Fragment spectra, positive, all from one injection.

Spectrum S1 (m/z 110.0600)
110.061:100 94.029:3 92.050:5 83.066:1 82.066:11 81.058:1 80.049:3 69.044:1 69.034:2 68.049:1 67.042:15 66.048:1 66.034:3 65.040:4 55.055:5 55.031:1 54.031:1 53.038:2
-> Formula C6H7NO, ion [M+H]+. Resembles 6-Methyl-3-hydroxypyridine (Cc1ccc(O)cn1) but not peak for peak; possibly an isomer. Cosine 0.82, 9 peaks. Elutes at 0.4 min.
Peak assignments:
m/z 53.038 C4H5+ (C2H3NO lost)
m/z 55.055 C4H7+ (C2HNO lost)
m/z 65.040 C5H5+ (CH3NO lost)
m/z 80.049 C5H6N+ (CH2O lost)
m/z 82.066 C5H8N+ (CO lost)
m/z 92.050 C6H6N+ (H2O lost)
m/z 94.029 C5H4NO+ (CH4 lost)
m/z 110.061 precursor

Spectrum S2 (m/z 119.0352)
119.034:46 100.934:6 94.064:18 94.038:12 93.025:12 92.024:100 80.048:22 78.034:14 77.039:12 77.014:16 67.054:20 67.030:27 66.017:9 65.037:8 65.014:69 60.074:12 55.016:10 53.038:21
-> C5H3N4+; most likely C5H2N4 as [M+H]+. No structure assigned. Elutes at 0.4 min.
Structure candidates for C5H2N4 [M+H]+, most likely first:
0.13 1H-imidazole-4,5-dicarbonitrile, N#Cc1nc[nH]c1C#N
0.87 none of these
Peak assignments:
m/z 65.014 C3HN2+ (C2H2N2 lost)
m/z 77.014 C4HN2+ (CH2N2 lost)
m/z 92.024 C4H2N3+ (HCN lost)
m/z 119.034 precursor

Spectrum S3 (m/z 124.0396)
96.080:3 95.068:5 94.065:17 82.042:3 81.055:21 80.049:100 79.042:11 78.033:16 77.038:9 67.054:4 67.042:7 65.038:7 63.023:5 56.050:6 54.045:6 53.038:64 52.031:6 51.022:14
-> C6H6NO2+; most likely C6H5NO2 as [M+H]+. No structure assigned. Elutes at 0.5 min.
Structure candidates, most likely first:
0.22 nicotinic acid, O=C(O)c1cccnc1 as [M+H]+
0.14 pyridin-1-ium-1-carboxylic acid, O=C(O)[n+]1ccccc1 as [M]+
0.03 3-hydroxy-3,4-dihydropyridine-2-carboxylic acid, O=C(O)C1=NC=CCC1O as [M+H-H2O]+
0.61 none of these
Peak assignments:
m/z 51.022 C4H3+ (C2H3NO2 lost)
m/z 53.038 C4H5+ (C2HNO2 lost)
m/z 63.023 C5H3+ (CH3NO2 lost)
m/z 65.038 C5H5+ (CHNO2 lost)
m/z 78.033 C5H4N+ (CH2O2 lost)
m/z 80.049 C5H6N+ (CO2 lost)

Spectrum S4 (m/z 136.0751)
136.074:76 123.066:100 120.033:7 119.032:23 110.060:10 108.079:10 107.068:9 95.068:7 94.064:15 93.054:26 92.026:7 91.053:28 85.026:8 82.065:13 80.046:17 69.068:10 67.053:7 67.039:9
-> Ion formula C8H10NO+; adduct and structure open. Elutes at 0.5 min.
Peak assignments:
m/z 67.053 C5H7+ (C3H3NO lost)
m/z 82.065 C5H8N+ (C3H2O lost)
m/z 91.053 C7H7+ (CH3NO lost)
m/z 94.064 C6H8N+ (C2H2O lost)
m/z 108.079 C7H10N+ (CO lost)
m/z 110.060 C6H8NO+ (C2H2 lost)
m/z 136.074 precursor

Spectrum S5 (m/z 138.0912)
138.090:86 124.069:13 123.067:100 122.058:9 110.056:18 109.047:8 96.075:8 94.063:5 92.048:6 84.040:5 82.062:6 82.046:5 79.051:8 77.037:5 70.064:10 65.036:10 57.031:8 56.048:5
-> C8H12NO+; most likely C8H11NO as [M+H]+. No structure assigned. Elutes at 0.6 min.
Structure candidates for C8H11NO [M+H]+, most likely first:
0.15 4-Dimethylaminophenol, CN(C)c1ccc(O)cc1
0.09 2-Methoxy-5-methylaniline, COc1ccc(C)cc1N
0.05 2-ethyl-1-methylpyridin-4-one, CCc1cc(=O)ccn1C
0.05 2-Ethyl-3-hydroxy-6-methylpyridine, CCc1nc(C)ccc1O
0.03 2-ethyl-4-methylpyridin-3-ol, CCc1nccc(C)c1O
0.63 none of these
Peak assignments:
m/z 70.064 C4H8N+ (C4H4O lost)
m/z 77.037 C6H5+ (C2H7NO lost)
m/z 92.048 C6H6N+ (C2H6O lost)
m/z 138.090 precursor

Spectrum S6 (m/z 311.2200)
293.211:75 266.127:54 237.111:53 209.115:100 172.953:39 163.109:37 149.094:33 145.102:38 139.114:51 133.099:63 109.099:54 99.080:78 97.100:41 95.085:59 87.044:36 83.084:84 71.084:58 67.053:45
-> Ion formula C18H31O4+; adduct and structure open. Elutes at 2.0 min.
Peak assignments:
m/z 67.053 C5H7+
m/z 71.084 C5H11+
m/z 83.084 C6H11+
m/z 87.044 C4H7O2+
m/z 95.085 C7H11+
m/z 97.100 C7H13+
m/z 99.080 C6H11O+
m/z 109.099 C8H13+
m/z 133.099 C10H13+ (C8H18O4 lost)
m/z 145.102 C11H13+ (C7H18O4 lost)
m/z 149.094 C10H13O+ (C8H18O3 lost)
m/z 209.115 C12H17O3+ (C6H14O lost)
m/z 293.211 C18H29O3+ (H2O lost)

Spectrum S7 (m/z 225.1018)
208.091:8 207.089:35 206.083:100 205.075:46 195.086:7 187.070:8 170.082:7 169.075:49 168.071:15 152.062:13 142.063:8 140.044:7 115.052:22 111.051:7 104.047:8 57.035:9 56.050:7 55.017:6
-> Ion formula C14H13N2O+; adduct and structure open. Elutes at 2.1 min.
Peak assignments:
m/z 55.017 C3H3O+ (C11H10N2 lost)
m/z 56.050 C3H6N+ (C11H7NO lost)
m/z 115.052 C9H7+ (C5H6N2O lost)
m/z 142.063 C10H8N+ (C4H5NO lost)
m/z 169.075 C11H9N2+ (C3H4O lost)

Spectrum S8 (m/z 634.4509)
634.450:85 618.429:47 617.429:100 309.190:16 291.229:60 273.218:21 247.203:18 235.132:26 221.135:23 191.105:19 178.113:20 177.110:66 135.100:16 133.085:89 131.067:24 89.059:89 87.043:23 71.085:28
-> [M+NH4]+ of C33H60O10: Nonoxynol-9, CCCCCCCCCc1ccc(OCCOCCOCCOCCOCCOCCOCCOCCOCCO)cc1, or an isomer much like it. Elutes at 2.5 min.
Structure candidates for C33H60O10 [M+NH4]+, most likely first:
0.28 Nonoxynol-9, CCCCCCCCCc1ccc(OCCOCCOCCOCCOCCOCCOCCOCCOCCO)cc1
0.07 CCCCCCC(C)(C)c1ccc(OCCOCCOCCOCCOCCOCCOCCOCCOCCO)cc1
0.03 CCC(C)CC(C)(CC)c1ccc(OCCOCCOCCOCCOCCOCCOCCOCCOCCO)cc1
0.62 none of these
Peak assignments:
m/z 71.085 C5H11+
m/z 87.043 C4H7O2+
m/z 89.059 C4H9O2+
m/z 133.085 C6H13O3+
m/z 135.100 C6H15O3+
m/z 177.110 C8H17O4+
m/z 191.105 C12H15O2+
m/z 235.132 C14H19O3+
m/z 247.203 C17H27O+
m/z 273.218 C19H29O+
m/z 291.229 C19H31O2+
m/z 309.190 C14H29O7+
m/z 617.429 C33H61O10+ (NH3 lost)
m/z 634.450 precursor

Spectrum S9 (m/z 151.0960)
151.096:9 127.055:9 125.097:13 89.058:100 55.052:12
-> C6H15O4+; most likely C6H14O4 as [M+H]+. No structure assigned. Elutes at 2.7 min.
Structure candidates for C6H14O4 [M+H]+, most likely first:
0.48 Triethylene glycol, OCCOCCOCCO
0.52 none of these
Peak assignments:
m/z 89.058 C4H9O2+ (C2H6O2 lost)
m/z 151.096 precursor

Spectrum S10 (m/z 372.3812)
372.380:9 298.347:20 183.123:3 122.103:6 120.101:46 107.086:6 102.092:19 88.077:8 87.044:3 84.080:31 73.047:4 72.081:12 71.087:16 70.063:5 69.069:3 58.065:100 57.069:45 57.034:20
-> Ion formula C23H50NO2+; adduct and structure open. Elutes at 2.9 min.
Structure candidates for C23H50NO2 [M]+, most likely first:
0.20 2,3-dihydroxypropyl-dimethyl-octadecylazanium, CCCCCCCCCCCCCCCCCC[N+](C)(C)CC(O)CO
0.80 none of these
Peak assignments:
m/z 57.034 C3H5O+
m/z 57.069 C4H9+
m/z 58.065 C3H8N+
m/z 71.087 C5H11+
m/z 72.081 C4H10N+
m/z 84.080 C5H10N+
m/z 88.077 C4H10NO+
m/z 102.092 C5H12NO+
m/z 107.086 C8H11+
m/z 120.101 C5H14NO2+
m/z 298.347 C20H44N+ (C3H6O2 lost)
m/z 372.380 precursor

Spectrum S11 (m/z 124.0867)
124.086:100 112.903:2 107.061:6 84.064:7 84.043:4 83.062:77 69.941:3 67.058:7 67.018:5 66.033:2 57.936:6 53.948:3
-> Ion formula C6H10N3+; adduct and structure open. Elutes at 4.0 min.
Peak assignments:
m/z 83.062 C4H7N2+ (C2H3N lost)
m/z 107.061 C6H7N2+ (NH3 lost)
m/z 124.086 precursor

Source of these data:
Source: Antarctic bacteria
Mass spectrometer: Agilent QTOF
Project: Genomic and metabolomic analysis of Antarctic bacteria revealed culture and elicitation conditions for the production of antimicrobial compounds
Tags: Metabolome, Antarctic, Bacteria
